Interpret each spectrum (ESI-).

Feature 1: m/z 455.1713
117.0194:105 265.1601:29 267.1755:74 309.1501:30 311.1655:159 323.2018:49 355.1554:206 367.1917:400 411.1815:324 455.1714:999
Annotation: Composition C25H27O8-; not identified further. Class: Furopyrans. Confidence 1.00.
Fragment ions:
455.1714 precursor
411.1815 C24H27O6- loss of CO2
367.1917 C23H27O4- loss of C2O4
355.1554 C21H23O5- loss of C4H4O3
323.2018 C22H27O2- loss of C3O6
311.1655 C20H23O3- loss of C5H4O5
309.1501 C20H21O3- loss of C5H6O5
267.1755 C19H23O- loss of C6H4O7
265.1601 C19H21O- loss of C6H6O7
117.0194 C4H5O4-

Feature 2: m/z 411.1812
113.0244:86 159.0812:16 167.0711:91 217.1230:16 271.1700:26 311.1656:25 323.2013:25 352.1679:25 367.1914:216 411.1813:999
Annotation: Composition C24H27O6-; not identified further. Confidence 1.00.
Fragment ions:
411.1813 precursor
367.1914 C23H27O4- loss of CO2
352.1679 C22H24O4-•
323.2013 C22H27O2- loss of C2O4
311.1656 C20H23O3- loss of C4H4O3
271.1700 C18H23O2- loss of C6H4O4
217.1230 C14H17O2- loss of C10H10O4
167.0711 C9H11O3-
159.0812 C11H11O-
113.0244 C5H5O3-

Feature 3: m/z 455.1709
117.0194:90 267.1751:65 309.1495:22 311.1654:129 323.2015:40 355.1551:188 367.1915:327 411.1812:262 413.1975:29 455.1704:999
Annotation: Composition C25H27O8-; not identified further. Class: Furopyrans. Confidence 1.00.
Fragment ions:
455.1704 precursor
411.1812 C24H27O6- loss of CO2
367.1915 C23H27O4- loss of C2O4
355.1551 C21H23O5- loss of C4H4O3
323.2015 C22H27O2- loss of C3O6
311.1654 C20H23O3- loss of C5H4O5
309.1495 C20H21O3- loss of C5H6O5
267.1751 C19H23O- loss of C6H4O7
117.0194 C4H5O4-

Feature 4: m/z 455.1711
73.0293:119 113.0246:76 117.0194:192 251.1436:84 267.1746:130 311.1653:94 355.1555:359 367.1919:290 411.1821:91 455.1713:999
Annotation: Composition C25H27O8-; not identified further. Confidence 1.00.
Fragment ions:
455.1713 precursor
411.1821 C24H27O6- loss of CO2
367.1919 C23H27O4- loss of C2O4
355.1555 C21H23O5- loss of C4H4O3
311.1653 C20H23O3- loss of C5H4O5
267.1746 C19H23O- loss of C6H4O7
251.1436 C18H19O-
117.0194 C4H5O4-
113.0246 C5H5O3-
73.0293 C3H5O2-

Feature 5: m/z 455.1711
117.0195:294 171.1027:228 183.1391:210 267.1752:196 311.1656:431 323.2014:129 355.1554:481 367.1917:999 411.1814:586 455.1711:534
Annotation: Composition C25H27O8-; not identified further. Confidence 1.00.
Fragment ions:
455.1711 precursor
411.1814 C24H27O6- loss of CO2
367.1917 C23H27O4- loss of C2O4
355.1554 C21H23O5- loss of C4H4O3
323.2014 C22H27O2- loss of C3O6
311.1656 C20H23O3- loss of C5H4O5
267.1752 C19H23O- loss of C6H4O7
183.1391 C11H19O2-
171.1027 C9H15O3-
117.0195 C4H5O4-

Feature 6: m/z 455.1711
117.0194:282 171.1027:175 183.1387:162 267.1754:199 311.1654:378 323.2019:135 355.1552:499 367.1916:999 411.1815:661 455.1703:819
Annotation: Composition C25H27O8-; not identified further. Confidence 1.00.
Fragment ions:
455.1703 precursor
411.1815 C24H27O6- loss of CO2
367.1916 C23H27O4- loss of C2O4
355.1552 C21H23O5- loss of C4H4O3
323.2019 C22H27O2- loss of C3O6
311.1654 C20H23O3- loss of C5H4O5
267.1754 C19H23O- loss of C6H4O7
183.1387 C11H19O2-
171.1027 C9H15O3-
117.0194 C4H5O4-

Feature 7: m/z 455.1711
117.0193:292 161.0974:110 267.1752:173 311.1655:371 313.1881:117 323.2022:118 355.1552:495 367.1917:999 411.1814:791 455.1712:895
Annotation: Composition C25H27O8-; not identified further. Confidence 1.00.
Fragment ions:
455.1712 precursor
411.1814 C24H27O6- loss of CO2
367.1917 C23H27O4- loss of C2O4
355.1552 C21H23O5- loss of C4H4O3
323.2022 C22H27O2- loss of C3O6
311.1655 C20H23O3- loss of C5H4O5
267.1752 C19H23O- loss of C6H4O7
161.0974 C11H13O-
117.0193 C4H5O4-

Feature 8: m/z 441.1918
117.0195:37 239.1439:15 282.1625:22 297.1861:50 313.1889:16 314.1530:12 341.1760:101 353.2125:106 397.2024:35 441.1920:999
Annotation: Composition C25H29O7-; not identified further. Confidence 1.00.
Fragment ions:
441.1920 precursor
397.2024 C24H29O5- loss of CO2
353.2125 C23H29O3- loss of C2O4
341.1760 C21H25O4- loss of C4H4O3
314.1530 C19H22O4-•
297.1861 C20H25O2- loss of C5H4O5
282.1625 C19H22O2-•
239.1439 C17H19O-
117.0195 C4H5O4-

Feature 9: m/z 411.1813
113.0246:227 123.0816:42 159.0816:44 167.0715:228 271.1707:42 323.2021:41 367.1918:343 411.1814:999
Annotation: Composition C24H27O6-; not identified further. Confidence 1.00.
Fragment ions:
411.1814 precursor
367.1918 C23H27O4- loss of CO2
323.2021 C22H27O2- loss of C2O4
271.1707 C18H23O2- loss of C6H4O4
167.0715 C9H11O3-
159.0816 C11H11O-
123.0816 C8H11O-
113.0246 C5H5O3-

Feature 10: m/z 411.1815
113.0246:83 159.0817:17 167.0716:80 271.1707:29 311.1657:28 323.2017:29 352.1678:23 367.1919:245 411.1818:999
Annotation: Composition C24H27O6-; not identified further. Confidence 1.00.
Fragment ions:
411.1818 precursor
367.1919 C23H27O4- loss of CO2
323.2017 C22H27O2- loss of C2O4
311.1657 C20H23O3- loss of C4H4O3
271.1707 C18H23O2- loss of C6H4O4
167.0716 C9H11O3-
159.0817 C11H11O-
113.0246 C5H5O3-

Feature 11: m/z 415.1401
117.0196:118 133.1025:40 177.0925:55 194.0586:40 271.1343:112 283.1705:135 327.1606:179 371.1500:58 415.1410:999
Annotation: Ion C22H23O8-, likely [M-H]- of C22H24O8; structure open. Confidence 0.97.
Fragment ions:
415.1410 precursor
371.1500 C21H23O6- loss of CO2
327.1606 C20H23O4- loss of C2O4
283.1705 C19H23O2- loss of C3O6
271.1343 C17H19O3- loss of C5H4O5
194.0586 C10H10O4-•
177.0925 C11H13O2-
133.1025 C10H13-
117.0196 C4H5O4-

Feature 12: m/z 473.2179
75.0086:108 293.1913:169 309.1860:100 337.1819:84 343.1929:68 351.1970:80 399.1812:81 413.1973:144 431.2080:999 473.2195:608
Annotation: Composition C26H33O8-; not identified further. Confidence 1.00.
Fragment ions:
473.2195 precursor
431.2080 C24H31O7- loss of C2H2O
413.1973 C24H29O6- loss of C2H4O2
399.1812 C23H27O6- loss of C3H6O2
351.1970 C23H27O3- loss of C3H6O5
337.1819 C22H25O3- loss of C4H8O5
309.1860 C21H25O2- loss of C5H8O6
293.1913 C21H25O- loss of C5H8O7
75.0086 C2H3O3-
